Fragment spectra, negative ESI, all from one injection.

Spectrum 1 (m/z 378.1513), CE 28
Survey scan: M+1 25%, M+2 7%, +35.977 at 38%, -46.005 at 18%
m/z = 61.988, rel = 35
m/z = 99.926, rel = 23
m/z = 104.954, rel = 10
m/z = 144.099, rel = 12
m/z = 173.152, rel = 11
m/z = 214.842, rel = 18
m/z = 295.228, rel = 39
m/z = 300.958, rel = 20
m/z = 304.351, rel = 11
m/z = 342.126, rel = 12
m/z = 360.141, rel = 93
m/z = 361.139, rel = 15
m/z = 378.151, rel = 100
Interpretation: No confident match or formula. tR 3.8 min.

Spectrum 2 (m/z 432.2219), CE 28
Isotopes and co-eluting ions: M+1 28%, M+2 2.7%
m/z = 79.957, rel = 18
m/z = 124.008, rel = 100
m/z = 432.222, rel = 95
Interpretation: Formula only (level 4): C24H35NO4S, [M-H]-. tR 3.8 min.
Assigned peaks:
  124.008 C2H6NO3S-
  432.222 precursor

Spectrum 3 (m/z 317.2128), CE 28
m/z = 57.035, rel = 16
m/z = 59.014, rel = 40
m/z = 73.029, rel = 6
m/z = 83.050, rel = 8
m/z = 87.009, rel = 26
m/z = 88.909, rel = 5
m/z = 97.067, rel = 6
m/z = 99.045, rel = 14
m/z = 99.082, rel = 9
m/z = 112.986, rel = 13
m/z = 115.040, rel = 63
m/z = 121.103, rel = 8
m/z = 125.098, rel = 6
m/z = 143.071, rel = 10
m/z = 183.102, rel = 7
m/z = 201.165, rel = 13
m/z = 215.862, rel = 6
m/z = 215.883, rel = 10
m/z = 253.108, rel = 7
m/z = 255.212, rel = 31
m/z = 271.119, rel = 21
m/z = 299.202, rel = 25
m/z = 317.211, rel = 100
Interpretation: Level 3: C20H30O3 | [M-H]- | FA 20:5;O or isomer. Only the carbons, unsaturation and extra oxygens of the chain are known. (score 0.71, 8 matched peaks). tR 3.8 min.
Assigned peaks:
  57.035 C3H5O-
  59.014 C2H3O2-
  83.050 C5H7O-
  115.040 C5H7O3-
  121.103 C9H13-
  201.165 C15H21-
  255.212 C19H27- (CH2O3 lost)
  299.202 C20H27O2- (H2O lost)
  317.211 precursor

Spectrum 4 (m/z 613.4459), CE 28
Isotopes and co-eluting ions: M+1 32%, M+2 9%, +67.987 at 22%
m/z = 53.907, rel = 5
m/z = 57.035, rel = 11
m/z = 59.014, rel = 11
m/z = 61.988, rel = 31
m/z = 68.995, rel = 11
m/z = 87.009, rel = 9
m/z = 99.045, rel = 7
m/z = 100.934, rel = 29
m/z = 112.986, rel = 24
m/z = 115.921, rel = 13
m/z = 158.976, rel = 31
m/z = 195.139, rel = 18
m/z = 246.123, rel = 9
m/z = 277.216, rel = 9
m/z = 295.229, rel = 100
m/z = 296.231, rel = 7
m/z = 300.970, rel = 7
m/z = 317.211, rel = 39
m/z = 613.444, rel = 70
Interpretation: Ion formula C36H62NaO6-; adduct and structure open. This ion alone may not settle the call. (p = 0.97). tR 3.8 min.
Assigned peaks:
  57.035 C3H5O-
  59.014 C2H3O2-
  87.009 C3H3O3-
  99.045 C5H7O2-
  112.986 C2H2NaO4-
  195.139 C12H19O2-
  295.229 C18H31O3-
  317.211 C18H30NaO3-
  613.444 precursor

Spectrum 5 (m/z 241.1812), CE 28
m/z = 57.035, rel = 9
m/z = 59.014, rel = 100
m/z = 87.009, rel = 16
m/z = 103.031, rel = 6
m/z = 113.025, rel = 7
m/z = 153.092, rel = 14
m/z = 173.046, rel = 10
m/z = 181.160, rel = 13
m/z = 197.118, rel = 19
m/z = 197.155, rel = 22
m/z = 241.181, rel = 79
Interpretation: Ion formula C14H25O3-; adduct and structure open. (p = 0.96). tR 3.8 min.
Assigned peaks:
  57.035 C3H5O-
  59.014 C2H3O2-
  87.009 C3H3O3-
  113.025 C5H5O3-
  153.092 C9H13O2- (C5H12O lost)
  181.160 C12H21O- (C2H4O2 lost)
  197.118 C11H17O3- (C3H8 lost)
  197.155 C12H21O2- (C2H4O lost)
  241.181 precursor

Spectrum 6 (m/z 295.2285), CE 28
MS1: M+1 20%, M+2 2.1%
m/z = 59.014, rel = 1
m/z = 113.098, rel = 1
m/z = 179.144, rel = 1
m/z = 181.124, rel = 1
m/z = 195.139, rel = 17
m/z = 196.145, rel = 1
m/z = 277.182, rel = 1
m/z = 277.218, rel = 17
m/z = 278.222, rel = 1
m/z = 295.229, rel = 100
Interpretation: C18H32O3, seen as [M-H]-: FA 18:2;O. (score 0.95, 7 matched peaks) Co-elutes with scan 1, which gives this ion as a fragment: possibly formed in the source. tR 3.8 min.
Assigned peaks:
  59.014 C2H3O2-
  113.098 C7H13O-
  179.144 C12H19O-
  181.124 C11H17O2-
  195.139 C12H19O2-
  277.218 C18H29O2- (H2O lost)
  295.229 precursor

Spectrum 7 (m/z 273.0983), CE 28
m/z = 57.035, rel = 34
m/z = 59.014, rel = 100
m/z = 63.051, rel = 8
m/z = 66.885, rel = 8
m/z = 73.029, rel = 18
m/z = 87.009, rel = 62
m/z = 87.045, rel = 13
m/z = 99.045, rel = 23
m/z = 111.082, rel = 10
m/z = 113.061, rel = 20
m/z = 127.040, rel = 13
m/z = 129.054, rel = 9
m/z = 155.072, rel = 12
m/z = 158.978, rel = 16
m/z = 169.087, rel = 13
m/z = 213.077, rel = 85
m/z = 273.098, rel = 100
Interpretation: Ion formula C12H17O7-; adduct and structure open. (p = 0.99). tR 3.9 min.
Assigned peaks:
  57.035 C3H5O-
  59.014 C2H3O2-
  73.029 C3H5O2-
  87.009 C3H3O3-
  87.045 C4H7O2-
  99.045 C5H7O2-
  111.082 C7H11O-
  113.061 C6H9O2-
  127.040 C6H7O3-
  155.072 C8H11O3-
  169.087 C9H13O3-
  213.077 C10H13O5- (C2H4O2 lost)
  273.098 precursor

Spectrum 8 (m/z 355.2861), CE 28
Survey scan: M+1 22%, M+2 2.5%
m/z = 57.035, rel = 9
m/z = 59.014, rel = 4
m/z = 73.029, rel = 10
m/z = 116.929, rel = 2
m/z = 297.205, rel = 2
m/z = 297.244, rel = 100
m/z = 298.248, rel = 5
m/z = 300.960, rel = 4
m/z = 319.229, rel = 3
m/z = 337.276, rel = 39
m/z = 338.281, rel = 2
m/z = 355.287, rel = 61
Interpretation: Ion formula C21H39O4-; adduct and structure open. (p = 1.00). tR 3.9 min.
Assigned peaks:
  57.035 C3H5O-
  59.014 C2H3O2-
  73.029 C3H5O2-
  297.244 C18H33O3- (C3H6O lost)
  337.276 C21H37O3- (H2O lost)
  355.287 precursor

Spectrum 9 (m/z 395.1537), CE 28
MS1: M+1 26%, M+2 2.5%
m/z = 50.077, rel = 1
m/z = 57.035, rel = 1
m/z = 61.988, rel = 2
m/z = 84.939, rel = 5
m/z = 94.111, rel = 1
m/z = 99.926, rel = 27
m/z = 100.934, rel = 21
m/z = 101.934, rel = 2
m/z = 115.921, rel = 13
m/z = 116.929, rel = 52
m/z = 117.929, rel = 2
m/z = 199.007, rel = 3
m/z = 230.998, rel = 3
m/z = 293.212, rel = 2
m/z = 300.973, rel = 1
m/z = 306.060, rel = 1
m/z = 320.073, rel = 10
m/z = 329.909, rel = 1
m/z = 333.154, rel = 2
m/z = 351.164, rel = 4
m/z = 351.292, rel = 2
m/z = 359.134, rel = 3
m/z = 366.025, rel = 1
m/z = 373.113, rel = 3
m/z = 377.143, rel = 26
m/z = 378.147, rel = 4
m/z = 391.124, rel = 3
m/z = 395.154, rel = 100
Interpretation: Unassigned. tR 3.9 min.

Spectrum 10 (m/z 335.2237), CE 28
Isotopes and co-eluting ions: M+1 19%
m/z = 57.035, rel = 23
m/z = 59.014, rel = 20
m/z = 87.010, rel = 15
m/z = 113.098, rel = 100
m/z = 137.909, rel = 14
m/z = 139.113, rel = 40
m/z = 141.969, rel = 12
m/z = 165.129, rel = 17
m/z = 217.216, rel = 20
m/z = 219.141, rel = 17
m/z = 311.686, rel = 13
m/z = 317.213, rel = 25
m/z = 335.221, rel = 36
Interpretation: Ion C20H31O4-, likely [M-H]- of C20H32O4; structure open. (p = 0.97). tR 3.9 min.
Assigned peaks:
  57.035 C3H5O-
  59.014 C2H3O2-
  87.010 C3H3O3-
  113.098 C7H13O-
  139.113 C9H15O-
  165.129 C11H17O-
  317.213 C20H29O3- (H2O lost)
  335.221 precursor

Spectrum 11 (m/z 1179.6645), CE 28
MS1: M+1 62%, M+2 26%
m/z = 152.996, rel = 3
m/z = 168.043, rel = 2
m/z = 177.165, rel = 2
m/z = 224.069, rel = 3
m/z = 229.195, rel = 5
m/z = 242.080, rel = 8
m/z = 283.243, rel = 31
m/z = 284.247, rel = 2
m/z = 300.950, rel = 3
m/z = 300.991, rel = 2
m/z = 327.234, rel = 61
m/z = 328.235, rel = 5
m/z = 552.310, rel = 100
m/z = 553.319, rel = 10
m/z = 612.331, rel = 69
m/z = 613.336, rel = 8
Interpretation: Not annotated. tR 3.9 min.

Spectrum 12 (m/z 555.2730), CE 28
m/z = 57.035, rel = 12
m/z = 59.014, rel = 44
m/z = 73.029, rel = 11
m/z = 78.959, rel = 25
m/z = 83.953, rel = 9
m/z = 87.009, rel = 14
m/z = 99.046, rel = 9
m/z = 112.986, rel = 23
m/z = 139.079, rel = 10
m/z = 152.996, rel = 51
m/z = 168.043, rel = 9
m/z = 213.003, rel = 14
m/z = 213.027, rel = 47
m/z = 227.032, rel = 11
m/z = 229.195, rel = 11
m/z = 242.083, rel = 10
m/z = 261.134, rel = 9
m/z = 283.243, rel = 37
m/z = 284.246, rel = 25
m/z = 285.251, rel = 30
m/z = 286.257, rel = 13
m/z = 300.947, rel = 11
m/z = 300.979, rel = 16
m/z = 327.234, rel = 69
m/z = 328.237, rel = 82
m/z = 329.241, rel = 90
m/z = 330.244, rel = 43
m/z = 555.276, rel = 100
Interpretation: Ion C28H44O9P-, likely [M-H]- of C28H45O9P; structure open. (p = 0.92). tR 3.9 min.
Assigned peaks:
  57.035 C3H5O-
  59.014 C2H3O2-
  73.029 C3H5O2-
  78.959 O3P-
  87.009 C3H3O3-
  99.046 C5H7O2-
  152.996 C3H6O5P-
  168.043 C8H8O4-•
  227.032 C6H12O7P-
  261.134 C12H21O6-
  283.243 C21H31-
  327.234 C22H31O2-
  555.276 precursor

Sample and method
Species: Mus musculus
MS platform: Thermo Q Exactive HF hybrid Orbitrap
Material: liver
Medium: standard chow diet
Dataset: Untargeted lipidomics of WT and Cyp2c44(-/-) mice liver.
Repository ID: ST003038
